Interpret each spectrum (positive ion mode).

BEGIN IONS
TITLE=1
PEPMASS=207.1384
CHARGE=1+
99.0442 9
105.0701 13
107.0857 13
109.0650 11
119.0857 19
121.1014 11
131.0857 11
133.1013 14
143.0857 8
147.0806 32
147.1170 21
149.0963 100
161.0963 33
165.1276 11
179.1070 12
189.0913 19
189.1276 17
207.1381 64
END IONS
Ion formula C13H19O2+; adduct and structure open. Observed at 169 s.
Peak formulas, by exact mass: 99.0442 C5H7O2+; 105.0701 C8H9+; 107.0857 C8H11+; 109.0650 C7H9O+; 119.0857 C9H11+; 131.0857 C10H11+; 143.0857 C11H11+; 147.0806 C10H11O+; 147.1170 C11H15+; 149.0963 C10H13O+; 161.0963 C11H13O+; 165.1276 C11H17O+; 179.1070 C11H15O2+; 189.1276 C13H17O+; 207.1381 C13H19O2+ precursor

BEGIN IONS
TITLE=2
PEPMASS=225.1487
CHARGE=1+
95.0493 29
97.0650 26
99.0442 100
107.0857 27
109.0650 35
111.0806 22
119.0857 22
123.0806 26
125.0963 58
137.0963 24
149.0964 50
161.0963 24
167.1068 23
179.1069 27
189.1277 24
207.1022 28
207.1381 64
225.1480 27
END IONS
Ion C13H21O3+, likely [M+H]+ of C13H20O3; structure open. Observed at 170 s.
Peak formulas, by exact mass: 95.0493 C6H7O+; 97.0650 C6H9O+; 99.0442 C5H7O2+; 107.0857 C8H11+; 109.0650 C7H9O+; 111.0806 C7H11O+; 119.0857 C9H11+; 137.0963 C9H13O+; 149.0964 C10H13O+; 161.0963 C11H13O+; 167.1068 C10H15O2+; 179.1069 C11H15O2+; 189.1277 C13H17O+; 207.1381 C13H19O2+; 225.1480 C13H21O3+ precursor

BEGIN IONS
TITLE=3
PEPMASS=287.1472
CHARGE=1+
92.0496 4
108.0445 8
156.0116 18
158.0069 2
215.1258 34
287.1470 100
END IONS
Ion C12H24NaO6+, likely [M+Na]+ of C12H24O6; structure open. Observed at 170 s.
Peak formulas, by exact mass: 215.1258 C9H20NaO4+; 287.1470 C12H24NaO6+ precursor
Candidates for C12H24O6 [M+Na]+, with the chance of each: 49% 3-[2-[2-(2-propoxyethoxy)ethoxy]ethoxy]propanoic acid, CCCOCCOCCOCCOCCC(=O)O; 3% CC(C)OCCOCCOCCOCCC(=O)O; 3% CC(O)COC(C)COC(C)COC(C)C(=O)O (in silico); 45% none of these

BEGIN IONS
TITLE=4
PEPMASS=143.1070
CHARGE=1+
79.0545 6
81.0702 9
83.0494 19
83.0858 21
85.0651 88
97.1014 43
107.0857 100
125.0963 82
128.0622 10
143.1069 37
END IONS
Ion formula C8H15O2+; adduct and structure open. Observed at 170 s.
Peak formulas, by exact mass: 79.0545 C6H7+; 81.0702 C6H9+; 83.0494 C5H7O+; 83.0858 C6H11+; 85.0651 C5H9O+; 97.1014 C7H13+; 107.0857 C8H11+; 143.1069 C8H15O2+ precursor

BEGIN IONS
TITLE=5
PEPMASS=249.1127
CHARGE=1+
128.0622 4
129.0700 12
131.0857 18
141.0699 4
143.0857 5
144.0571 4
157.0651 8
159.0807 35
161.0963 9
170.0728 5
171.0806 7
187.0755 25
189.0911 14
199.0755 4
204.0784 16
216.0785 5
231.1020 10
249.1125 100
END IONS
Ion formula C14H17O4+; adduct and structure open. Observed at 170 s.
Peak formulas, by exact mass: 128.0622 C10H8+•; 129.0700 C10H9+; 131.0857 C10H11+; 141.0699 C11H9+; 143.0857 C11H11+; 144.0571 C10H8O+•; 157.0651 C11H9O+; 159.0807 C11H11O+; 161.0963 C11H13O+; 170.0728 C12H10O+•; 171.0806 C12H11O+; 187.0755 C12H11O2+; 189.0911 C12H13O2+; 199.0755 C13H11O2+; 204.0784 C12H12O3+•; 216.0785 C13H12O3+•; 231.1020 C14H15O3+; 249.1125 C14H17O4+ precursor

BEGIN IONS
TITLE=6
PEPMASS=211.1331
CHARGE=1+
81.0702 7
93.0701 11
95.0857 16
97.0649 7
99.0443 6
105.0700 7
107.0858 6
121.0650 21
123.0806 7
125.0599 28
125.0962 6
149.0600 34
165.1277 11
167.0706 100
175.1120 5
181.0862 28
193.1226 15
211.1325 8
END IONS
Ion formula C12H19O3+; adduct and structure open. Observed at 171 s.
Peak formulas, by exact mass: 81.0702 C6H9+; 93.0701 C7H9+; 95.0857 C7H11+; 97.0649 C6H9O+; 99.0443 C5H7O2+; 105.0700 C8H9+; 107.0858 C8H11+; 121.0650 C8H9O+; 125.0599 C7H9O2+; 149.0600 C9H9O2+; 165.1277 C11H17O+; 167.0706 C9H11O3+; 175.1120 C12H15O+; 181.0862 C10H13O3+; 193.1226 C12H17O2+; 211.1325 C12H19O3+ precursor

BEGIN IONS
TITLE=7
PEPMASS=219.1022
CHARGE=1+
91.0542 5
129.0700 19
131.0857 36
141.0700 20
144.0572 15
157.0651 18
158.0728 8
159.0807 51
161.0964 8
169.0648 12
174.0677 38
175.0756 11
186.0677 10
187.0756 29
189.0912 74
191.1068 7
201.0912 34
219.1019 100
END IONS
Ion formula C13H15O3+; adduct and structure open. Observed at 172 s.
Peak formulas, by exact mass: 91.0542 C7H7+; 129.0700 C10H9+; 131.0857 C10H11+; 141.0700 C11H9+; 144.0572 C10H8O+•; 157.0651 C11H9O+; 158.0728 C11H10O+•; 159.0807 C11H11O+; 161.0964 C11H13O+; 169.0648 C12H9O+; 174.0677 C11H10O2+•; 175.0756 C11H11O2+; 186.0677 C12H10O2+•; 187.0756 C12H11O2+; 189.0912 C12H13O2+; 191.1068 C12H15O2+; 201.0912 C13H13O2+; 219.1019 C13H15O3+ precursor

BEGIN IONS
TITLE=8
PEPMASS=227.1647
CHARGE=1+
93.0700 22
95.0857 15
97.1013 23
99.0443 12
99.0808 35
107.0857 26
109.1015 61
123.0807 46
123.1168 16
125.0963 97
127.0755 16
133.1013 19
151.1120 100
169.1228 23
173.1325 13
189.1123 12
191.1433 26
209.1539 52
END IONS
Ion C13H23O3+, likely [M+H]+ of C13H22O3; structure open. Observed at 175 s.
Peak formulas, by exact mass: 93.0700 C7H9+; 95.0857 C7H11+; 97.1013 C7H13+; 99.0443 C5H7O2+; 99.0808 C6H11O+; 107.0857 C8H11+; 109.1015 C8H13+; 123.1168 C9H15+; 127.0755 C7H11O2+; 151.1120 C10H15O+; 169.1228 C10H17O2+; 173.1325 C13H17+; 191.1433 C13H19O+; 209.1539 C13H21O2+
Candidates for C13H22O3 [M+H]+, with the chance of each: 19% 6,6-dimethyl-2,5,10-undecanetrione, CC(=O)CCCC(C)(C)C(=O)CCC(C)=O; 81% none of these

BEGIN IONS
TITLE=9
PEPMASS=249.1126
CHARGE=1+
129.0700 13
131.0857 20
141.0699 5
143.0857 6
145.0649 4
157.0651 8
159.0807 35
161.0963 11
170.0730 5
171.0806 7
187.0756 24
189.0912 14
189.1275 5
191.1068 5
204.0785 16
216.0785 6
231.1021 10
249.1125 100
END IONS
Ion formula C14H17O4+; adduct and structure open. Observed at 176 s.
Peak formulas, by exact mass: 129.0700 C10H9+; 131.0857 C10H11+; 141.0699 C11H9+; 143.0857 C11H11+; 145.0649 C10H9O+; 157.0651 C11H9O+; 159.0807 C11H11O+; 161.0963 C11H13O+; 170.0730 C12H10O+•; 171.0806 C12H11O+; 187.0756 C12H11O2+; 189.0912 C12H13O2+; 191.1068 C12H15O2+; 204.0785 C12H12O3+•; 216.0785 C13H12O3+•; 231.1021 C14H15O3+; 249.1125 C14H17O4+ precursor

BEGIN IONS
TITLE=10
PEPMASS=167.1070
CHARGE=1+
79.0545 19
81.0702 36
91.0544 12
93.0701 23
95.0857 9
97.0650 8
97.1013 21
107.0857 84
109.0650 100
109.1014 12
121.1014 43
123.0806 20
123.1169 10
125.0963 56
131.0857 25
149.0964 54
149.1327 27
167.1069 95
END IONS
Ion formula C10H15O2+; adduct and structure open. Observed at 176 s.
Peak formulas, by exact mass: 79.0545 C6H7+; 81.0702 C6H9+; 91.0544 C7H7+; 93.0701 C7H9+; 95.0857 C7H11+; 97.0650 C6H9O+; 97.1013 C7H13+; 107.0857 C8H11+; 109.0650 C7H9O+; 109.1014 C8H13+; 123.1169 C9H15+; 131.0857 C10H11+; 149.0964 C10H13O+; 167.1069 C10H15O2+ precursor

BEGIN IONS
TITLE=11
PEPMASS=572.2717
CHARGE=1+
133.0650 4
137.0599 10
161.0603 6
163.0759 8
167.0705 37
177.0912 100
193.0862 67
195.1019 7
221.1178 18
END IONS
Ion C27H42NO12+, likely [M+NH4]+ of C27H38O12; structure open. Observed at 177 s.
Peak formulas, by exact mass: 133.0650 C9H9O+; 137.0599 C8H9O2+; 161.0603 C10H9O2+; 163.0759 C10H11O2+; 167.0705 C9H11O3+; 177.0912 C11H13O2+; 193.0862 C11H13O3+; 195.1019 C11H15O3+; 221.1178 C13H17O3+

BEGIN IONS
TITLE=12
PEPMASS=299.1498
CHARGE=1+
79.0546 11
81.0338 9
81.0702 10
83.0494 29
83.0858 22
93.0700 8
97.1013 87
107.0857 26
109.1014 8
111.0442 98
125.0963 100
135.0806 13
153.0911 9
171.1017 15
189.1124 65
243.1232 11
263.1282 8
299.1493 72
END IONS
Ion formula C15H23O6+; adduct and structure open. Observed at 179 s.
Peak formulas, by exact mass: 79.0546 C6H7+; 81.0338 C5H5O+; 81.0702 C6H9+; 83.0494 C5H7O+; 83.0858 C6H11+; 93.0700 C7H9+; 97.1013 C7H13+; 107.0857 C8H11+; 109.1014 C8H13+; 111.0442 C6H7O2+; 153.0911 C9H13O2+; 171.1017 C9H15O3+; 189.1124 C9H17O4+; 243.1232 C12H19O5+; 263.1282 C15H19O4+; 299.1493 C15H23O6+ precursor

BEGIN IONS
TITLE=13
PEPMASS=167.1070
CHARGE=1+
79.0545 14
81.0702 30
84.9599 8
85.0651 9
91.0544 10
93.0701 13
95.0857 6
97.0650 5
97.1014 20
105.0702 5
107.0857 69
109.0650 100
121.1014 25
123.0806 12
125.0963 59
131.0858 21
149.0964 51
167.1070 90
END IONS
Ion formula C10H15O2+; adduct and structure open. Observed at 182 s.
Peak formulas, by exact mass: 79.0545 C6H7+; 81.0702 C6H9+; 85.0651 C5H9O+; 91.0544 C7H7+; 93.0701 C7H9+; 95.0857 C7H11+; 97.0650 C6H9O+; 97.1014 C7H13+; 105.0702 C8H9+; 107.0857 C8H11+; 109.0650 C7H9O+; 131.0858 C10H11+; 149.0964 C10H13O+; 167.1070 C10H15O2+ precursor

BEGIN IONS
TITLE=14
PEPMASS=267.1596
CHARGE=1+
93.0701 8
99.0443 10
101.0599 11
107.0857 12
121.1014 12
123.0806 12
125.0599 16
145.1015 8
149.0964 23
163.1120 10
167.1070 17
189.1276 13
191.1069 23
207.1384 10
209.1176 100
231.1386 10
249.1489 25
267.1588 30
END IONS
Ion formula C15H23O4+; adduct and structure open. Observed at 182 s.
Peak formulas, by exact mass: 93.0701 C7H9+; 99.0443 C5H7O2+; 101.0599 C5H9O2+; 107.0857 C8H11+; 125.0599 C7H9O2+; 145.1015 C11H13+; 149.0964 C10H13O+; 163.1120 C11H15O+; 167.1070 C10H15O2+; 189.1276 C13H17O+; 191.1069 C12H15O2+; 207.1384 C13H19O2+; 209.1176 C12H17O3+; 231.1386 C15H19O2+; 249.1489 C15H21O3+; 267.1588 C15H23O4+ precursor

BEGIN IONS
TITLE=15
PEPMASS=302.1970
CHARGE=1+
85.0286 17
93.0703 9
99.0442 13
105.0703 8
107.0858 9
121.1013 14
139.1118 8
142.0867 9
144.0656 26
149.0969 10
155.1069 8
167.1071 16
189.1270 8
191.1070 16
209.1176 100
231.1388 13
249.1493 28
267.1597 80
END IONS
Ion formula C15H28NO5+; adduct and structure open. Observed at 183 s.
Peak formulas, by exact mass: 85.0286 C4H5O2+; 93.0703 C7H9+; 99.0442 C5H7O2+; 105.0703 C8H9+; 107.0858 C8H11+; 139.1118 C9H15O+; 149.0969 C10H13O+; 155.1069 C9H15O2+; 167.1071 C10H15O2+; 189.1270 C13H17O+; 191.1070 C12H15O2+; 209.1176 C12H17O3+; 231.1388 C15H19O2+; 249.1493 C15H21O3+; 267.1597 C15H23O4+

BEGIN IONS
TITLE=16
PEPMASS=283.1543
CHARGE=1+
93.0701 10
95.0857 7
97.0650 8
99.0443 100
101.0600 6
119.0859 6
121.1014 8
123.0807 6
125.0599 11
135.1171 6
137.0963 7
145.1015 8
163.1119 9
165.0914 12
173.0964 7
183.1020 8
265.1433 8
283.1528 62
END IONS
Ion formula C15H23O5+; adduct and structure open. Observed at 184 s.
Peak formulas, by exact mass: 93.0701 C7H9+; 95.0857 C7H11+; 97.0650 C6H9O+; 99.0443 C5H7O2+; 101.0600 C5H9O2+; 119.0859 C9H11+; 125.0599 C7H9O2+; 135.1171 C10H15+; 137.0963 C9H13O+; 145.1015 C11H13+; 163.1119 C11H15O+; 165.0914 C10H13O2+; 173.0964 C12H13O+; 183.1020 C10H15O3+; 265.1433 C15H21O4+; 283.1528 C15H23O5+ precursor

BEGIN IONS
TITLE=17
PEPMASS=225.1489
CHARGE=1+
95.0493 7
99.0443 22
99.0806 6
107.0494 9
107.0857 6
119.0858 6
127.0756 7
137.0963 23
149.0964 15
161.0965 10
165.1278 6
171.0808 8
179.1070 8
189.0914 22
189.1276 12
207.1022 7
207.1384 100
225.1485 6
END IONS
Ion C13H21O3+, likely [M+H]+ of C13H20O3; structure open. Observed at 184 s.
Peak formulas, by exact mass: 95.0493 C6H7O+; 99.0443 C5H7O2+; 99.0806 C6H11O+; 107.0494 C7H7O+; 107.0857 C8H11+; 119.0858 C9H11+; 127.0756 C7H11O2+; 137.0963 C9H13O+; 149.0964 C10H13O+; 161.0965 C11H13O+; 165.1278 C11H17O+; 179.1070 C11H15O2+; 189.1276 C13H17O+; 207.1384 C13H19O2+; 225.1485 C13H21O3+ precursor

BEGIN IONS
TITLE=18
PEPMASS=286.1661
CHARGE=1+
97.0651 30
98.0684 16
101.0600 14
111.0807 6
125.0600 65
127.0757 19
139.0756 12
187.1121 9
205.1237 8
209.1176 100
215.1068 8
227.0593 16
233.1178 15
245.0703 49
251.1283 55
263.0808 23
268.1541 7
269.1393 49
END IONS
Ion C14H24NO5+, likely [M+NH4]+ of C14H20O5; structure open. Observed at 186 s.
Peak formulas, by exact mass: 97.0651 C6H9O+; 101.0600 C5H9O2+; 111.0807 C7H11O+; 125.0600 C7H9O2+; 127.0757 C7H11O2+; 139.0756 C8H11O2+; 187.1121 C13H15O+; 209.1176 C12H17O3+; 215.1068 C14H15O2+; 233.1178 C14H17O3+; 251.1283 C14H19O4+; 268.1541 C14H22NO4+; 269.1393 C14H21O5+
Candidates for C14H20O5 [M+NH4]+, with the chance of each: 24% CC1(C2CCC(C3(C)CCC(=O)O3)O2)CCC(=O)O1; 76% none of these

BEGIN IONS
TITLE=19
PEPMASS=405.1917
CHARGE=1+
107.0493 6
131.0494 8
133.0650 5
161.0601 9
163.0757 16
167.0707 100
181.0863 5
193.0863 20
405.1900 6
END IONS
Ion formula C22H29O7+; adduct and structure open. Observed at 188 s.
Peak formulas, by exact mass: 107.0493 C7H7O+; 131.0494 C9H7O+; 133.0650 C9H9O+; 161.0601 C10H9O2+; 163.0757 C10H11O2+; 167.0707 C9H11O3+; 181.0863 C10H13O3+; 193.0863 C11H13O3+; 405.1900 C22H29O7+ precursor

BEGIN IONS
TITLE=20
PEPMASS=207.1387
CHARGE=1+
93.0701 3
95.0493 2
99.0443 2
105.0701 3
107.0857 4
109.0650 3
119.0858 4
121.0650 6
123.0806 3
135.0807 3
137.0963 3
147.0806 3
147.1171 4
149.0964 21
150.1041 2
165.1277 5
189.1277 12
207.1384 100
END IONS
Ion formula C13H19O2+; adduct and structure open. Observed at 188 s.
Peak formulas, by exact mass: 93.0701 C7H9+; 95.0493 C6H7O+; 99.0443 C5H7O2+; 105.0701 C8H9+; 107.0857 C8H11+; 109.0650 C7H9O+; 119.0858 C9H11+; 121.0650 C8H9O+; 137.0963 C9H13O+; 147.0806 C10H11O+; 147.1171 C11H15+; 149.0964 C10H13O+; 150.1041 C10H14O+•; 165.1277 C11H17O+; 189.1277 C13H17O+; 207.1384 C13H19O2+ precursor

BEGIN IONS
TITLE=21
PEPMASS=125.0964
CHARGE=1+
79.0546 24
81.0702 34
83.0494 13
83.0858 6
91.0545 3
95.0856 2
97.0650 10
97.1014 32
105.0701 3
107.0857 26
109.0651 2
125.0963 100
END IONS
Ion formula C8H13O+; adduct and structure open. Observed at 188 s.
Peak formulas, by exact mass: 79.0546 C6H7+; 81.0702 C6H9+; 83.0494 C5H7O+; 83.0858 C6H11+; 91.0545 C7H7+; 95.0856 C7H11+; 97.0650 C6H9O+; 97.1014 C7H13+; 107.0857 C8H11+; 109.0651 C7H9O+

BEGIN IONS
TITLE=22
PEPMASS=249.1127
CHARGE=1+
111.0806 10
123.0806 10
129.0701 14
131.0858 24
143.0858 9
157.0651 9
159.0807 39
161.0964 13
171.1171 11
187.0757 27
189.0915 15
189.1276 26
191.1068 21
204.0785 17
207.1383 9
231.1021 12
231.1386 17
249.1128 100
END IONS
Ion formula C14H17O4+; adduct and structure open. Observed at 189 s.
Peak formulas, by exact mass: 111.0806 C7H11O+; 129.0701 C10H9+; 131.0858 C10H11+; 143.0858 C11H11+; 157.0651 C11H9O+; 159.0807 C11H11O+; 161.0964 C11H13O+; 171.1171 C13H15+; 187.0757 C12H11O2+; 189.0915 C12H13O2+; 191.1068 C12H15O2+; 204.0785 C12H12O3+•; 231.1021 C14H15O3+; 249.1128 C14H17O4+ precursor

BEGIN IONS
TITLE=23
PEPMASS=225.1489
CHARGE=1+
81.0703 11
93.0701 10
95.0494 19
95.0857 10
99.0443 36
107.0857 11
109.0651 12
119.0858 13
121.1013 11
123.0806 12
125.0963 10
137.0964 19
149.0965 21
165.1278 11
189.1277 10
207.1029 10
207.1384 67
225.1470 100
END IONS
No annotation. Observed at 190 s.

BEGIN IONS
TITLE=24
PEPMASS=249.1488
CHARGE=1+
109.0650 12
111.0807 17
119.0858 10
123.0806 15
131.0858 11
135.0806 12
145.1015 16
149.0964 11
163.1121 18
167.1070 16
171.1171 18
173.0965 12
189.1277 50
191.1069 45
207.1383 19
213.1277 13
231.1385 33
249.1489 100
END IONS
Ion formula C15H21O3+; adduct and structure open. Observed at 191 s.
Peak formulas, by exact mass: 109.0650 C7H9O+; 111.0807 C7H11O+; 119.0858 C9H11+; 131.0858 C10H11+; 145.1015 C11H13+; 149.0964 C10H13O+; 163.1121 C11H15O+; 167.1070 C10H15O2+; 171.1171 C13H15+; 173.0965 C12H13O+; 189.1277 C13H17O+; 191.1069 C12H15O2+; 207.1383 C13H19O2+; 213.1277 C15H17O+; 231.1385 C15H19O2+; 249.1489 C15H21O3+ precursor

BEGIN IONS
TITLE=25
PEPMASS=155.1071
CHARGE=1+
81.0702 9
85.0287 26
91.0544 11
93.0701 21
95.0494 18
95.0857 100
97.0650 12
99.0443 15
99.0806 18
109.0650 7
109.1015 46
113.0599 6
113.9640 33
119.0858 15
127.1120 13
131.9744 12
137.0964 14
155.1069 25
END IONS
Ion C9H15O2+, likely [M+H]+ of C9H14O2; structure open. Observed at 192 s.
Peak formulas, by exact mass: 81.0702 C6H9+; 85.0287 C4H5O2+; 91.0544 C7H7+; 93.0701 C7H9+; 95.0494 C6H7O+; 95.0857 C7H11+; 97.0650 C6H9O+; 99.0443 C5H7O2+; 99.0806 C6H11O+; 109.0650 C7H9O+; 109.1015 C8H13+; 113.0599 C6H9O2+; 119.0858 C9H11+; 127.1120 C8H15O+; 137.0964 C9H13O+; 155.1069 C9H15O2+ precursor
Candidates for C9H14O2 [M+H]+, with the chance of each: 14% 5-pent-1-enyloxolan-2-one, CCCC=CC1CCC(=O)O1; 4% 5-(3-methylbut-1-enyl)oxolan-2-one, CC(C)C=CC1CCC(=O)O1; 82% none of these

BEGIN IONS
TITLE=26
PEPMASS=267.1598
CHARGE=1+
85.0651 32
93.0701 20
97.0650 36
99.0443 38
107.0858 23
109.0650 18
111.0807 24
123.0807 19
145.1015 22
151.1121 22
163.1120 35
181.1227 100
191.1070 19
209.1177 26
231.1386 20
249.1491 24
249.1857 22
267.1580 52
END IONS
Ion formula C15H23O4+; adduct and structure open. Observed at 194 s.
Peak formulas, by exact mass: 85.0651 C5H9O+; 93.0701 C7H9+; 97.0650 C6H9O+; 99.0443 C5H7O2+; 107.0858 C8H11+; 109.0650 C7H9O+; 111.0807 C7H11O+; 145.1015 C11H13+; 151.1121 C10H15O+; 163.1120 C11H15O+; 181.1227 C11H17O2+; 191.1070 C12H15O2+; 209.1177 C12H17O3+; 231.1386 C15H19O2+; 249.1491 C15H21O3+; 267.1580 C15H23O4+ precursor

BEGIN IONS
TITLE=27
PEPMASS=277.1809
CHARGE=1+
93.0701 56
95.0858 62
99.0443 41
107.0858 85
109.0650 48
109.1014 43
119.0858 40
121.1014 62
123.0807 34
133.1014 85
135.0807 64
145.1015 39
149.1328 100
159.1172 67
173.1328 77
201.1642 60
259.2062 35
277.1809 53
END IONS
Ion formula C17H25O3+; adduct and structure open. Observed at 194 s.
Peak formulas, by exact mass: 93.0701 C7H9+; 95.0858 C7H11+; 99.0443 C5H7O2+; 107.0858 C8H11+; 109.0650 C7H9O+; 109.1014 C8H13+; 119.0858 C9H11+; 145.1015 C11H13+; 149.1328 C11H17+; 159.1172 C12H15+; 173.1328 C13H17+; 201.1642 C15H21+; 277.1809 C17H25O3+ precursor
Candidates for C17H24O3 [M+H]+, with the chance of each: 7% CC(C=CC12OC1(C)CC(O)CC2(C)C)=CC=CC=O; 4% CC(C=C=C1C(C)(C)CC(O)CC1(C)O)=CC=CC=O; 89% none of these

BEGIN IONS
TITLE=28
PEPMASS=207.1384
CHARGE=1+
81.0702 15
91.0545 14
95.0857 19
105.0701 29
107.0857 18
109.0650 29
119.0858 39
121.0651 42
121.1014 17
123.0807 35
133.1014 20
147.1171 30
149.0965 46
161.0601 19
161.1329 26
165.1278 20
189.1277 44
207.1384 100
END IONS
Ion C13H19O2+, likely [M+H]+ of C13H18O2; structure open. Observed at 197 s.
Peak formulas, by exact mass: 81.0702 C6H9+; 91.0545 C7H7+; 95.0857 C7H11+; 105.0701 C8H9+; 107.0857 C8H11+; 109.0650 C7H9O+; 119.0858 C9H11+; 121.0651 C8H9O+; 147.1171 C11H15+; 149.0965 C10H13O+; 161.1329 C12H17+; 165.1278 C11H17O+; 189.1277 C13H17O+; 207.1384 C13H19O2+ precursor
Candidates for C13H18O2 [M+H]+, with the chance of each: 7% 4-Oxo-b-ionone, CC(=O)C=CC1=C(C)C(=O)CCC1(C)C; 6% CC1=CCC2(O1)C(C)=CC(=O)CC2(C)C; 5% 3,5,5-trimethyl-4-[(E)-3-oxobut-1-enyl]cyclohex-3-en-1-one, CC(=O)C=CC1=C(C)CC(=O)CC1(C)C; 82% none of these

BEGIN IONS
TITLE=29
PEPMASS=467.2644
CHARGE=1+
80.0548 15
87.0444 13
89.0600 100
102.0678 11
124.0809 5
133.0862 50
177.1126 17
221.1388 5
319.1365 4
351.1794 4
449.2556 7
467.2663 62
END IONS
Level 4: C25H39O8+. Observed at 197 s.
Peak formulas, by exact mass: 87.0444 C4H7O2+; 89.0600 C4H9O2+; 177.1126 C8H17O4+; 221.1388 C10H21O5+; 449.2556 C25H37O7+; 467.2663 C25H39O8+ precursor

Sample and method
Organism listed for the study: Homo sapiens
MS platform: Q Exactive
Material: surface swab
Extract: ethanol
Setting: house
Data set: Homechem LCMS data
Repository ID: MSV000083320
